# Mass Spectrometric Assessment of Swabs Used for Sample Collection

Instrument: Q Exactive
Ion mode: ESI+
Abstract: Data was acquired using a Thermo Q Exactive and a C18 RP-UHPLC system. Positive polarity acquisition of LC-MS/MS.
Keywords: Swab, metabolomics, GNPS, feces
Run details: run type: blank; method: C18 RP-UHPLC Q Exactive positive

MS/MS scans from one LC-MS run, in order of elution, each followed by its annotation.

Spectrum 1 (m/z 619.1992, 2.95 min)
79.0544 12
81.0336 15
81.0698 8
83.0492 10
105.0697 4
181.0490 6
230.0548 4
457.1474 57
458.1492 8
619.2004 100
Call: Likely formula C28H36O14 ([M+Na]+, ion C28H36NaO14+).
Assigned peaks: 79.0544: C6H7+; 81.0336: C5H5O+; 81.0698: C6H9+; 83.0492: C5H7O+; 105.0697: C8H9+; 181.0490: C9H9O4+; 457.1474: C22H26NaO9+; 619.2004: C28H36NaO14+ (precursor)

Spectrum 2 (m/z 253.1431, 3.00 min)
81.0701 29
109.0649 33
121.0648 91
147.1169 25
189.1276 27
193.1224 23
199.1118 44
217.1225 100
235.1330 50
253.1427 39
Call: Composition C14H21O4+; not identified further.
Assigned peaks: 81.0701: C6H9+; 109.0649: C7H9O+; 121.0648: C8H9O+; 147.1169: C11H15+; 189.1276: C13H17O+; 193.1224: C12H17O2+; 199.1118: C14H15O+; 217.1225: C14H17O2+; 235.1330: C14H19O3+; 253.1427: C14H21O4+ (precursor)

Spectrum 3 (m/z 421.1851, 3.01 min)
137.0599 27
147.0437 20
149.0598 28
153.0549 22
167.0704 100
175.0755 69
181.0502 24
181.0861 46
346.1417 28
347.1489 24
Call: C22H29O8+ fits the precursor and fragments; [M+H]+ of C22H28O8. Structure not assigned.
Assigned peaks: 137.0599: C8H9O2+; 147.0437: C9H7O2+; 149.0598: C9H9O2+; 153.0549: C8H9O3+; 167.0704: C9H11O3+; 175.0755: C11H11O2+; 181.0502: C9H9O4+; 181.0861: C10H13O3+; 346.1417: C19H22O6+•; 347.1489: C19H23O6+

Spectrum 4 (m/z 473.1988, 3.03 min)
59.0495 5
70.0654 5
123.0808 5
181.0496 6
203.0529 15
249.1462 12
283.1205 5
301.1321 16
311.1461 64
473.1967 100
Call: Likely formula C20H34O11 ([M+Na]+, ion C20H34NaO11+).
Assigned peaks: 59.0495: C3H7O+; 123.0808: C8H11O+; 181.0496: C9H9O4+; 203.0529: C6H12NaO6+; 249.1462: C13H22NaO3+; 311.1461: C14H24NaO6+; 473.1967: C20H34NaO11+ (precursor)

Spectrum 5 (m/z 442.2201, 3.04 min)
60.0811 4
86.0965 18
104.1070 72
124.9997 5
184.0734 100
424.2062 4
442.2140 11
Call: Likely formula C18H36NO9P ([M+H]+, ion C18H37NO9P+). Class: Glycerophospholipids.
Assigned peaks: 60.0811: C3H10N+; 86.0965: C5H12N+; 104.1070: C5H14NO+; 124.9997: C2H6O4P+; 184.0734: C5H15NO4P+

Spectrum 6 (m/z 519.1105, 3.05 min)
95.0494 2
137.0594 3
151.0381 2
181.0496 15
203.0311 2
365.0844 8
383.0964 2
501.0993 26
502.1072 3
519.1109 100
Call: Likely formula C22H24O13 ([M+Na]+, ion C22H24NaO13+).
Ranked candidates for C22H24O13 [M+Na]+: COc1cc(C(=O)OCC2OC(Oc3ccc(O)c(C(=O)O)c3)C(O)C(O)C2O)cc(OC)c1O, p=43%; other, p=57%
Assigned peaks: 95.0494: C6H7O+; 137.0594: C8H9O2+; 151.0381: C8H7O3+; 181.0496: C9H9O4+; 203.0311: C9H8NaO4+; 365.0844: C15H18NaO9+; 501.0993: C22H22NaO12+; 502.1072: C22H23NaO12+•; 519.1109: C22H24NaO13+ (precursor)

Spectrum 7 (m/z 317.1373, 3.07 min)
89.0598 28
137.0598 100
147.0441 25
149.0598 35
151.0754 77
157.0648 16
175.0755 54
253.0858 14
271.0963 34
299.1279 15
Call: Composition C18H21O5+; not identified further.
Assigned peaks: 137.0598: C8H9O2+; 147.0441: C9H7O2+; 149.0598: C9H9O2+; 151.0754: C9H11O2+; 157.0648: C11H9O+; 175.0755: C11H11O2+; 253.0858: C16H13O3+; 271.0963: C16H15O4+; 299.1279: C18H19O4+

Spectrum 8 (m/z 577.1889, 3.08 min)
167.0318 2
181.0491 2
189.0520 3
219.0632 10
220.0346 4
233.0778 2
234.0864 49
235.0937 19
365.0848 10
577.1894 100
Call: Likely formula C26H34O13 ([M+Na]+, ion C26H34NaO13+).
Ranked candidates for C26H34O13 [M+Na]+: COc1cc(C(=O)OCC2OC(Oc3c(OC)cc(CCCO)cc3OC)C(O)C(O)C2O)cc(OC)c1O (in silico), p=20%; other, p=80%
Assigned peaks: 167.0318: C6H8NaO4+; 189.0520: C9H10NaO3+; 219.0632: C10H12NaO4+; 234.0864: C11H15NaO4+•; 235.0937: C11H16NaO4+; 365.0848: C15H18NaO9+; 577.1894: C26H34NaO13+ (precursor)

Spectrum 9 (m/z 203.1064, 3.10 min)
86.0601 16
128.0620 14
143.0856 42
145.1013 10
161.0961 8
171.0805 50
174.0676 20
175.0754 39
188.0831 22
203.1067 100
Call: Composition C13H15O2+; not identified further.
Assigned peaks: 128.0620: C10H8+•; 143.0856: C11H11+; 145.1013: C11H13+; 161.0961: C11H13O+; 171.0805: C12H11O+; 174.0676: C11H10O2+•; 175.0754: C11H11O2+; 188.0831: C12H12O2+•; 203.1067: C13H15O2+ (precursor)

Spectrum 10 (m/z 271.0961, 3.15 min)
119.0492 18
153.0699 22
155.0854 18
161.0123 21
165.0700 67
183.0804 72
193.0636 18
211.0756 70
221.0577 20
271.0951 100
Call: Likely formula C16H14O4 ([M+H]+, ion C16H15O4+).
Ranked candidates for C16H14O4 [M+H]+: COc1cc(C=Cc2ccc(O)c(C=O)c2)ccc1O, p=12%; COc1cc(C=Cc2ccc(O)cc2)cc(C=O)c1O (in silico), p=5%; other, p=83%
Assigned peaks: 119.0492: C8H7O+; 153.0699: C12H9+; 155.0854: C12H11+; 165.0700: C13H9+; 183.0804: C13H11O+; 211.0756: C14H11O2+; 271.0951: C16H15O4+ (precursor)

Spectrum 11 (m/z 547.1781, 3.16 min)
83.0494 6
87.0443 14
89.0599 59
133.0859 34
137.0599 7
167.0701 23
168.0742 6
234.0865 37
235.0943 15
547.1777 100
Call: Likely formula C25H32O12 ([M+Na]+, ion C25H32NaO12+).
Ranked candidates for C25H32O12 [M+Na]+: COc1cc(C(=O)OCC2OC(Oc3c(OC)cc(CCCO)cc3OC)C(O)C(O)C2O)ccc1O (in silico), p=21%; other, p=79%
Assigned peaks: 83.0494: C5H7O+; 87.0443: C4H7O2+; 89.0599: C4H9O2+; 133.0859: C6H13O3+; 137.0599: C8H9O2+; 167.0701: C9H11O3+; 234.0865: C11H15NaO4+•; 235.0943: C11H16NaO4+; 547.1777: C25H32NaO12+ (precursor)

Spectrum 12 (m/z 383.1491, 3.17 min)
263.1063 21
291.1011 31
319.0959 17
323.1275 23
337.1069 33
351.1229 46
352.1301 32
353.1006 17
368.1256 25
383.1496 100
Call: Composition C22H23O6+; not identified further.
Assigned peaks: 263.1063: C18H15O2+; 291.1011: C19H15O3+; 319.0959: C20H15O4+; 323.1275: C20H19O4+; 337.1069: C20H17O5+; 351.1229: C21H19O5+; 352.1301: C21H20O5+•; 368.1256: C21H20O6+•; 383.1496: C22H23O6+ (precursor)

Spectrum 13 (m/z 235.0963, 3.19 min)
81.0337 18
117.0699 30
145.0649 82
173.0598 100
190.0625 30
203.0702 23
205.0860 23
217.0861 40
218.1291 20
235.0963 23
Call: Composition C13H15O4+; not identified further.
Assigned peaks: 81.0337: C5H5O+; 117.0699: C9H9+; 145.0649: C10H9O+; 173.0598: C11H9O2+; 190.0625: C11H10O3+•; 203.0702: C12H11O3+; 205.0860: C12H13O3+; 217.0861: C13H13O3+; 235.0963: C13H15O4+ (precursor)

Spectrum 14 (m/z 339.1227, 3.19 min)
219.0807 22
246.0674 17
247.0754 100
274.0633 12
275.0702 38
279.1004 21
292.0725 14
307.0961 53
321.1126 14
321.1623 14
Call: Composition C20H19O5+; not identified further.
Assigned peaks: 219.0807: C16H11O+; 246.0674: C17H10O2+•; 247.0754: C17H11O2+; 274.0633: C18H10O3+•; 275.0702: C18H11O3+; 292.0725: C18H12O4+•; 307.0961: C19H15O4+; 321.1126: C20H17O4+

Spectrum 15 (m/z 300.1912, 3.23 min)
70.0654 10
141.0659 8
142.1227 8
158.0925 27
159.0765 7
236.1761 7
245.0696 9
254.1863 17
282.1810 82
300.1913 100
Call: Likely formula C14H25N3O4 ([M+H]+, ion C14H26N3O4+).
Assigned peaks: 70.0654: C4H8N+; 141.0659: C6H9N2O2+; 142.1227: C8H16NO+; 158.0925: C6H12N3O2+; 159.0765: C6H11N2O3+; 236.1761: C13H22N3O+; 254.1863: C13H24N3O2+; 282.1810: C14H24N3O3+; 300.1913: C14H26N3O4+ (precursor)

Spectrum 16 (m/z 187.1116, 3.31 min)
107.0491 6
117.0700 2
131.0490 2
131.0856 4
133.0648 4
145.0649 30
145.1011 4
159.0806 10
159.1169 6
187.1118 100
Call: Composition C13H15O+; not identified further.
Assigned peaks: 107.0491: C7H7O+; 117.0700: C9H9+; 131.0490: C9H7O+; 131.0856: C10H11+; 133.0648: C9H9O+; 145.0649: C10H9O+; 145.1011: C11H13+; 159.0806: C11H11O+; 159.1169: C12H15+; 187.1118: C13H15O+ (precursor)

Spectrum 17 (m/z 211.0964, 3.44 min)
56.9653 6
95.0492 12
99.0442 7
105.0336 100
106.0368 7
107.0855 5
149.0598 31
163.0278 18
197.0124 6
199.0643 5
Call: Likely formula C11H14O4 ([M+H]+, ion C11H15O4+). Class: Benzene and substituted derivatives.
Ranked candidates for C11H14O4 [M+H]+: 2-(2-Hydroxyethoxy)ethyl benzoate, O=C(OCCOCCO)c1ccccc1, p=37%; other, p=63%
Assigned peaks: 95.0492: C6H7O+; 99.0442: C5H7O2+; 105.0336: C7H5O+; 107.0855: C8H11+; 149.0598: C9H9O2+

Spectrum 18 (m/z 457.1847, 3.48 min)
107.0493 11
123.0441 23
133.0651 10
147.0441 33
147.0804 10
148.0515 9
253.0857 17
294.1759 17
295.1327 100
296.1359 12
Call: Composition C25H29O8+; not identified further.
Assigned peaks: 107.0493: C7H7O+; 123.0441: C7H7O2+; 133.0651: C9H9O+; 147.0441: C9H7O2+; 147.0804: C10H11O+; 253.0857: C16H13O3+; 295.1327: C19H19O3+

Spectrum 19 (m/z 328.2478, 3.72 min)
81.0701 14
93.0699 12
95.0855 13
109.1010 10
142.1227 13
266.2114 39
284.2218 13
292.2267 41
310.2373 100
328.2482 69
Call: Composition C18H34NO4+; not identified further.
Assigned peaks: 81.0701: C6H9+; 93.0699: C7H9+; 95.0855: C7H11+; 109.1010: C8H13+; 142.1227: C8H16NO+; 266.2114: C16H28NO2+; 284.2218: C16H30NO3+; 292.2267: C18H30NO2+; 310.2373: C18H32NO3+; 328.2482: C18H34NO4+ (precursor)

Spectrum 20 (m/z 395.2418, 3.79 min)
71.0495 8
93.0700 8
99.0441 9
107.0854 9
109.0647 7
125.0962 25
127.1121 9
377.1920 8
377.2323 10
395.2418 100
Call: Tentative composition C22H35O6+.
Assigned peaks: 71.0495: C4H7O+; 93.0700: C7H9+; 99.0441: C5H7O2+; 107.0854: C8H11+; 109.0647: C7H9O+; 125.0962: C8H13O+; 127.1121: C8H15O+; 377.2323: C22H33O5+; 395.2418: C22H35O6+ (precursor)
